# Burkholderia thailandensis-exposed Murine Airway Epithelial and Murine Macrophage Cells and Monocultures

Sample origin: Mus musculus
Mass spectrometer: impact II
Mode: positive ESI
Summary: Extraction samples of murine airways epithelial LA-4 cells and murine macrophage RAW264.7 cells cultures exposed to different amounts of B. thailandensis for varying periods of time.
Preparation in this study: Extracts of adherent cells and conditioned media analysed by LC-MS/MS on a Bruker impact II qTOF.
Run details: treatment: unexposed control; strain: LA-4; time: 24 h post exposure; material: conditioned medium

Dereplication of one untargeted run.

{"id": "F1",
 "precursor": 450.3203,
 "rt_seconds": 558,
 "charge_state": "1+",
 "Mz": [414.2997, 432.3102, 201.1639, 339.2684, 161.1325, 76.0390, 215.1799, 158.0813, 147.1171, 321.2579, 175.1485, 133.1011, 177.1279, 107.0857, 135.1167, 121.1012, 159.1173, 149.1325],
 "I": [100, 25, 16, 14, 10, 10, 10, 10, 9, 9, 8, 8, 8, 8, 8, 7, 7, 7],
 "label": ["C26H40NO3+ loss of 2 H2O", "C26H42NO4+ loss of H2O", "C15H21+", "C24H35O+", "C12H17+", "C2H6NO2+", "C16H23+", "C7H12NO3+", "C11H15+", "C24H33+", "C13H19+", "C10H13+", "C12H17O+", "C8H11+", "C10H15+", "C9H13+", "C12H15+", "C11H17+"]}
Annotation: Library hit: Glycoursodeoxycholic acid; C26H43NO5; [M+H]+; C1CC2(C)C(CC1O)CC(O)C1C2CCC2(C)C(C(C)CCC(=O)NCC(=O)O)CCC12. The spectrum does not separate it from glycodeoxycholic acid (CC(CCC(=O)NCC(=O)O)C1CCC2C3CCC4CC(O)CCC4(C)C3CC(O)C12C). Compound class: Steroids and steroid derivatives.

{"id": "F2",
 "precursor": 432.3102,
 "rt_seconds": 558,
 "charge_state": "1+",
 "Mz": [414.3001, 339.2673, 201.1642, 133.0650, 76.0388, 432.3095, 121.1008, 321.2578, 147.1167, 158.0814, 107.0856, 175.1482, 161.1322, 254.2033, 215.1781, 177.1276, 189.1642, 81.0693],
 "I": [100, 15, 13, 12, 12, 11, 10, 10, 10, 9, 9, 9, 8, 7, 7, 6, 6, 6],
 "label": ["C26H40NO3+ loss of H2O", "C24H35O+ loss of C2H7NO3", "C15H21+", "C9H9O+", "C2H6NO2+", "C26H42NO4+ (precursor)", "C9H13+", "C24H33+", "C11H15+", "C7H12NO3+", "C8H11+", "C13H19+", "C12H17+", "", "", "C12H17O+", "C14H21+", "C6H9+"]}
Annotation: The ion is C26H42NO4+. Likely class: Steroids and steroid derivatives. May be an in-source fragment. Confidence 1.00.

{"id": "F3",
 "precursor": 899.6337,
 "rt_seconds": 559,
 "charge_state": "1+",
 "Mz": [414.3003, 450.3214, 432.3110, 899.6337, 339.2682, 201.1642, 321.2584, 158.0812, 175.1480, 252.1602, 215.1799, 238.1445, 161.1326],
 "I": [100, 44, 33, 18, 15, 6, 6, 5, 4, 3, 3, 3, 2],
 "label": ["C26H40NO3+", "C26H44NO5+", "C26H42NO4+", "C52H87N2O10+ (precursor)", "C24H35O+", "C15H21+", "C24H33+", "C7H12NO3+", "C13H19+", "", "", "", ""]}
Annotation: The ion is C52H87N2O10+. Likely class: Steroids and steroid derivatives. Confidence 1.00.

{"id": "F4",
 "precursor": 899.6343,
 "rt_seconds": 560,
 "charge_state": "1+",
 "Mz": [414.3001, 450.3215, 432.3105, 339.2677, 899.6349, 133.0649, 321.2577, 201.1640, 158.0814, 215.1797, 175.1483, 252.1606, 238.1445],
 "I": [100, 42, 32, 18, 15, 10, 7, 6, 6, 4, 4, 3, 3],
 "label": ["C26H40NO3+", "C26H44NO5+", "C26H42NO4+", "C24H35O+", "C52H87N2O10+ (precursor)", "C9H9O+", "C24H33+", "C15H21+", "C7H12NO3+", "", "", "", ""]}
Annotation: The ion is C52H87N2O10+. Likely class: Steroids and steroid derivatives. Confidence 1.00.

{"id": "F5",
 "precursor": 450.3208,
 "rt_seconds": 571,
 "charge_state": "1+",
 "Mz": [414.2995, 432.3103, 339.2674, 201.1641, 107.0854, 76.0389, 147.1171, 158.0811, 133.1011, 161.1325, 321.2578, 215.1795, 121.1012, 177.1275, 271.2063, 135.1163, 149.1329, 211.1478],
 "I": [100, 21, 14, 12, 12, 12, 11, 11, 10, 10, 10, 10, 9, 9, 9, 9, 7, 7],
 "label": ["C26H40NO3+ loss of 2 H2O", "C26H42NO4+ loss of H2O", "C24H35O+", "C15H21+", "C8H11+", "C2H6NO2+", "C11H15+", "C7H12NO3+", "C10H13+", "C12H17+", "C24H33+", "C16H23+", "C9H13+", "C12H17O+", "", "C10H15+", "C11H17+", "C16H19+"]}
Annotation: C26H43NO5, [M+H]+: Glycoursodeoxycholic acid or an isomer (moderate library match). OC1CCC2(C)C(C1)CC(O)C1C2CCC2(C)C(C(C)CCC(=O)NCC(=O)O)CCC12 Could also be glycodeoxycholic acid (CC(CCC(=O)NCC(=O)O)C1CCC2C3CCC4CC(O)CCC4(C)C3CC(O)C12C). (Lipids and lipid-like molecules > Steroids and steroid derivatives)

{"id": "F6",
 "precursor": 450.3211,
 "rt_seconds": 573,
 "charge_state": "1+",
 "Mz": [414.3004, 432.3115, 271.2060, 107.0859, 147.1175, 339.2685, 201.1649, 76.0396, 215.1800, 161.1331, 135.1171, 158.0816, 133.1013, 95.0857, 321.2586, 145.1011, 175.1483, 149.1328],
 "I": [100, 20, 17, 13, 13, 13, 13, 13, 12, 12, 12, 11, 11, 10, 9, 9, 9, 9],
 "label": ["C26H40NO3+ loss of 2 H2O", "C26H42NO4+ loss of H2O", "", "C8H11+", "C11H15+", "C24H35O+", "C15H21+", "C2H6NO2+", "C16H23+", "C12H17+", "C10H15+", "C7H12NO3+", "C10H13+", "C7H11+", "C24H33+", "C11H13+", "C13H19+", "C11H17+"]}
Annotation: Formula C26H43NO5, ion [M+H]+. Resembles Glycoursodeoxycholic acid (CC(CCC(=O)NCC(=O)O)C1CCC2C3C(O)CC4CC(O)CCC4(C)C3CCC12C) but not peak for peak; possibly an isomer. The isomer glycodeoxycholic acid (CC(CCC(=O)NCC(=O)O)C1CCC2C3CCC4CC(O)CCC4(C)C3CC(O)C12C) fits about as well. Compound class: Lipids and lipid-like molecules / Steroids and steroid derivatives.

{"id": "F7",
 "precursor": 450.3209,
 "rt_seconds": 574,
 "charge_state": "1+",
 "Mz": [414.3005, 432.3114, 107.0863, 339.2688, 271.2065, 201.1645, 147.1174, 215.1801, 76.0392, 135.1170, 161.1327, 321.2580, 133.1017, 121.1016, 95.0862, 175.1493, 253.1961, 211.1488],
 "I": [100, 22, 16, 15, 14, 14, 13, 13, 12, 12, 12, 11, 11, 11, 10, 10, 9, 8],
 "label": ["C26H40NO3+ loss of 2 H2O", "C26H42NO4+ loss of H2O", "C8H11+", "C24H35O+", "", "C15H21+", "C11H15+", "C16H23+", "C2H6NO2+", "C10H15+", "C12H17+", "C24H33+", "C10H13+", "C9H13+", "C7H11+", "C13H19+", "", "C16H19+"]}
Annotation: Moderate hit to Glycoursodeoxycholic acid, CC(CCC(=O)NCC(=O)O)C1CCC2C3C(O)CC4CC(O)CCC4(C)C3CCC12C; C26H43NO5 as [M+H]+. The formula is firmer than the structure. Ambiguous: glycodeoxycholic acid (CC(CCC(=O)NCC(=O)O)C1CCC2C3CCC4CC(O)CCC4(C)C3CC(O)C12C) fits too. (Steroids and steroid derivatives)

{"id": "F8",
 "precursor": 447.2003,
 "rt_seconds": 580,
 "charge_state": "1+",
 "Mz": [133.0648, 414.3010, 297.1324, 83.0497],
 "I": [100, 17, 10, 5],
 "label": ["C9H9O+", "", "C15H21O6+", "C5H7O+"]}
Annotation: The ion is C24H31O8+. Confidence 0.92.

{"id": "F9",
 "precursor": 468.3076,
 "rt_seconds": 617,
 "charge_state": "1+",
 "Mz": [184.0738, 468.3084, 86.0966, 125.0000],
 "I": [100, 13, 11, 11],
 "label": ["C5H15NO4P+", "C22H47NO7P+ (precursor)", "C5H12N+", "C2H6O4P+"]}
Annotation: The ion is C22H47NO7P+. Likely class: Glycerophospholipids. Confidence 1.00.

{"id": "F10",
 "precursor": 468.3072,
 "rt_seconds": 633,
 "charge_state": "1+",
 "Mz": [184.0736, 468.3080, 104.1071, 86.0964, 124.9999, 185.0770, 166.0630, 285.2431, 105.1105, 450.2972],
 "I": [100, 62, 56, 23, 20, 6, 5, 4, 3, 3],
 "label": ["C5H15NO4P+", "C22H47NO7P+ (precursor)", "C5H14NO+", "C5H12N+", "C2H6O4P+", "", "C5H13NO3P+", "C17H33O3+", "", ""]}
Annotation: LPC 14:0, C22H46NO7P, [M+H]+; lysophosphatidylcholine by its class-specific fragments.

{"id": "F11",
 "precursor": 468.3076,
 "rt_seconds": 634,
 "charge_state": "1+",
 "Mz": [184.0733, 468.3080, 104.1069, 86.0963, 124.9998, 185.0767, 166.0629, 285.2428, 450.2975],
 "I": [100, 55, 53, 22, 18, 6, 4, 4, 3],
 "label": ["C5H15NO4P+", "C22H47NO7P+ (precursor)", "C5H14NO+", "C5H12N+", "C2H6O4P+", "", "C5H13NO3P+", "", ""]}
Annotation: Fragments are those of a lysophosphatidylcholine. Mass fits LPC 14:0, C22H46NO7P, as [M+H]+. Branching and the place of the chain on the backbone are not determined.

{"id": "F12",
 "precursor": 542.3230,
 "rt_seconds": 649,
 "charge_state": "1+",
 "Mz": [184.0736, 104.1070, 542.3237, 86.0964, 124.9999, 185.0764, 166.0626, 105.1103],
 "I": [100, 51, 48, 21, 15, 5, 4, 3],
 "label": ["C5H15NO4P+", "C5H14NO+", "C28H49NO7P+ (precursor)", "C5H12N+", "C2H6O4P+", "", "", ""]}
Annotation: Level 3: LPC 20:5 | C28H48NO7P | [M+H]+. The chain is known only by its carbons and double bonds.

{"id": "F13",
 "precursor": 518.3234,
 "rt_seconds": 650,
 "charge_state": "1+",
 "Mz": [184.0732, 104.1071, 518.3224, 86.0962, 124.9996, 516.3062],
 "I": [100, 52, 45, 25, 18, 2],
 "label": ["C5H15NO4P+", "C5H14NO+", "C26H49NO7P+ (precursor)", "C5H12N+", "C2H6O4P+", ""]}
Annotation: [M+H]+ of LPC 18:3, C26H48NO7P (rule-based lipid annotation). The chain is known only by its carbons and double bonds.

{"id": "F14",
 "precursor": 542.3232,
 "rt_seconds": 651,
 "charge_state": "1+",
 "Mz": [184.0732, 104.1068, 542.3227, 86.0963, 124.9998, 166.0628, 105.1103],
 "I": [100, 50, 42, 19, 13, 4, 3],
 "label": ["C5H15NO4P+", "C5H14NO+", "C28H49NO7P+ (precursor)", "C5H12N+", "C2H6O4P+", "", ""]}
Annotation: [M+H]+ of LPC 20:5, C28H48NO7P (rule-based lipid annotation).

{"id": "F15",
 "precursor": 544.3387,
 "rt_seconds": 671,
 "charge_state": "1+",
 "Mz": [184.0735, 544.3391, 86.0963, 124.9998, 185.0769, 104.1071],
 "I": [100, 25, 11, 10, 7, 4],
 "label": ["C5H15NO4P+", "C28H51NO7P+ (precursor)", "C5H12N+", "C2H6O4P+", "", ""]}
Annotation: Level 3: LPC 20:4 | C28H50NO7P | [M+H]+. Double-bond position and branching are not determined.

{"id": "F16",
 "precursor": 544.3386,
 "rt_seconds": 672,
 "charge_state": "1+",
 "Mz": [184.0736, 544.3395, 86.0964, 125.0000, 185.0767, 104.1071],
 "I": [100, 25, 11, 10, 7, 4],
 "label": ["C5H15NO4P+", "C28H51NO7P+ (precursor)", "C5H12N+", "C2H6O4P+", "", ""]}
Annotation: Fragments are those of a lysophosphatidylcholine. Mass fits LPC 20:4, C28H50NO7P, as [M+H]+.

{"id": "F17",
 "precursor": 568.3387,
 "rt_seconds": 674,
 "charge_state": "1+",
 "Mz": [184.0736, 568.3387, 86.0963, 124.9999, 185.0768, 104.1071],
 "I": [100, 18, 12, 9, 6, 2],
 "label": ["C5H15NO4P+", "C30H51NO7P+ (precursor)", "C5H12N+", "C2H6O4P+", "", ""]}
Annotation: Level 3: LPC 22:6 | C30H50NO7P | [M+H]+.

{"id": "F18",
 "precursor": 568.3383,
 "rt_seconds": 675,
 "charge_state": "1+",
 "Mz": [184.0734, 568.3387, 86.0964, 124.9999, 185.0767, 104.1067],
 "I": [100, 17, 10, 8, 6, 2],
 "label": ["C5H15NO4P+", "C30H51NO7P+ (precursor)", "C5H12N+", "C2H6O4P+", "", ""]}
Annotation: [M+H]+ of LPC 22:6, C30H50NO7P (rule-based lipid annotation).

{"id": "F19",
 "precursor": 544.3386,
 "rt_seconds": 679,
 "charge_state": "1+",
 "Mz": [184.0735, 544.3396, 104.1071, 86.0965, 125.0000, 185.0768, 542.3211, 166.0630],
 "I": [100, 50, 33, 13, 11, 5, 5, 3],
 "label": ["C5H15NO4P+", "C28H51NO7P+ (precursor)", "C5H14NO+", "C5H12N+", "C2H6O4P+", "", "", ""]}
Annotation: Lipid: LPC 20:4 (C28H50NO7P, [M+H]+).

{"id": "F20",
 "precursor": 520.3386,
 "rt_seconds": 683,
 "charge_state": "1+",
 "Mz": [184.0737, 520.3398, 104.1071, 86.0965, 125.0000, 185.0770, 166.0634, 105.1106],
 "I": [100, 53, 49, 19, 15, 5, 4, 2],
 "label": ["C5H15NO4P+", "C26H51NO7P+ (precursor)", "C5H14NO+", "C5H12N+", "C2H6O4P+", "", "C5H13NO3P+", ""]}
Annotation: lysophosphatidylcholine; LPC 18:2; C26H50NO7P; [M+H]+.
